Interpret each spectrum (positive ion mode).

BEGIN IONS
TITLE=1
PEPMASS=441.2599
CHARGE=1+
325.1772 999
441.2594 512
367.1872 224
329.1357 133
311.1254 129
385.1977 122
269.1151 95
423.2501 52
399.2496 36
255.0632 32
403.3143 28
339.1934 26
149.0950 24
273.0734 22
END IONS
Composition C27H37O5+; not identified further. Retention 1225 s.
Annotated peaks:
- 269.1151 C17H17O3+
- 311.1254 C19H19O4+
- 325.1772 C21H25O3+
- 329.1357 C19H21O5+
- 367.1872 C23H27O4+ (C4H10O lost)
- 385.1977 C23H29O5+ (C4H8 lost)
- 423.2501 C27H35O4+ (H2O lost)
- 441.2594 C27H37O5+ (precursor)

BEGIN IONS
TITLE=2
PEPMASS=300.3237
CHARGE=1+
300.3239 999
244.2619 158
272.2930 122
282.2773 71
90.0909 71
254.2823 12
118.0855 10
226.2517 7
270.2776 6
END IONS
Composition C19H42NO+; not identified further. Retention 1271 s.
Annotated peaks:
- 90.0909 C4H12NO+
- 226.2517 C15H32N+ (C4H10O lost)
- 244.2619 C15H34NO+ (C4H8 lost)
- 254.2823 C17H36N+ (C2H6O lost)
- 272.2930 C17H38NO+ (C2H4 lost)
- 300.3239 C19H42NO+ (precursor)

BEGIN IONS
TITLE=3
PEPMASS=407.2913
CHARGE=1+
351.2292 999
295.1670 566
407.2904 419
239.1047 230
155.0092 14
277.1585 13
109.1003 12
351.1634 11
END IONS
Ion formula probably C28H39O2+. Retention 1280 s.
Annotated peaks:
- 239.1047 C16H15O2+
- 295.1670 C20H23O2+
- 351.2292 C24H31O2+ (C4H8 lost)
- 407.2904 C28H39O2+ (precursor)

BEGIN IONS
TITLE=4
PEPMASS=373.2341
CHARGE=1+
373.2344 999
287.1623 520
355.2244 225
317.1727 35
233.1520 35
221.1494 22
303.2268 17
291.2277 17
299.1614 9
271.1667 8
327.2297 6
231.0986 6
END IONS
Composition C23H33O4+; not identified further. Retention 1318 s.
Annotated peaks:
- 233.1520 C15H21O2+
- 287.1623 C18H23O3+ (C5H10O lost)
- 317.1727 C19H25O4+ (C4H8 lost)
- 355.2244 C23H31O3+ (H2O lost)
- 373.2344 C23H33O4+ (precursor)

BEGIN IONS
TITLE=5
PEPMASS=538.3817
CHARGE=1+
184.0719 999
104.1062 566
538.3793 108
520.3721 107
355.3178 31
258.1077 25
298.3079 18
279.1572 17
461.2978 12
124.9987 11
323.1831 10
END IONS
LPC 19:0, C27H56NO7P, [M+H]+; lysophosphatidylcholine by its class-specific fragments. The spectrum gives chain length, not branching or attachment site. Retention 1399 s.
Annotated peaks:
- 104.1062 C5H14NO+
- 184.0719 C5H15NO4P+
- 520.3721 C27H55NO6P+ (H2O lost)
- 538.3793 C27H57NO7P+ (precursor)

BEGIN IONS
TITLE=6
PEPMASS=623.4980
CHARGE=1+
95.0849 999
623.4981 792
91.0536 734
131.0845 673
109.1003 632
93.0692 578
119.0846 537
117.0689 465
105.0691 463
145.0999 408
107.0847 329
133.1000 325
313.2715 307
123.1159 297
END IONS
Composition C41H67O4+; not identified further. Class: Glycerolipids. Retention 1438 s.
Annotated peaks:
- 91.0536 C7H7+
- 93.0692 C7H9+
- 95.0849 C7H11+
- 105.0691 C8H9+
- 107.0847 C8H11+
- 109.1003 C8H13+
- 117.0689 C9H9+
- 119.0846 C9H11+
- 123.1159 C9H15+
- 131.0845 C10H11+
- 133.1000 C10H13+
- 145.0999 C11H13+
- 313.2715 C19H37O3+
- 623.4981 C41H67O4+ (precursor)

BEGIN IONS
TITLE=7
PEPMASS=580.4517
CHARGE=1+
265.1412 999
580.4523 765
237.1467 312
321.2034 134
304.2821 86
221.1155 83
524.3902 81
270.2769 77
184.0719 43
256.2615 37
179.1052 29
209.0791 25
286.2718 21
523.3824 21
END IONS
The ion is best explained as C34H62NO6+. Retention 1451 s.
Annotated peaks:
- 221.1155 C13H17O3+
- 237.1467 C14H21O3+
- 265.1412 C15H21O4+
- 270.2769 C17H36NO+
- 304.2821 C17H38NO3+
- 321.2034 C19H29O4+
- 524.3902 C30H54NO6+ (C4H8 lost)
- 580.4523 C34H62NO6+ (precursor)

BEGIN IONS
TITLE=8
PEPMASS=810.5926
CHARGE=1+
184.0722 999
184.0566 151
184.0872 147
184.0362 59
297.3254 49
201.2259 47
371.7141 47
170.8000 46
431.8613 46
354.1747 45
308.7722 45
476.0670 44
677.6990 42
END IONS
Lipid: PC 38:4 (C46H84NO8P, [M+H]+). Sum composition; the individual chains are not resolved. Retention 2667 s.
Annotated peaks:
- 184.0362 C4H11NO5P+
- 184.0722 C5H15NO4P+

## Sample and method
Sample origin: Homo sapiens
Acquired on: LTQ Orbitrap Velos
Study design: Lipidomics of human 2B4 cells mock-infected or infected with icSARS-CoV or the icSARS-CoV delta ORF6 mutant at MOI 5. Cells were harvested over a time course from 0 to 72 h post-infection, with replicates per group.
Preparation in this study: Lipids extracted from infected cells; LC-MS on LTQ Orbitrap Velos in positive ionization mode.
Strain: 2B4
Material: cells
Method: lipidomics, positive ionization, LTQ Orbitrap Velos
Time: 0 h post-infection
Dose: MOI 5
Treatment: icSARS-CoV delta ORF6 mutant infection
Study: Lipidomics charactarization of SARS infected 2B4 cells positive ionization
Tags: proteomics
Repository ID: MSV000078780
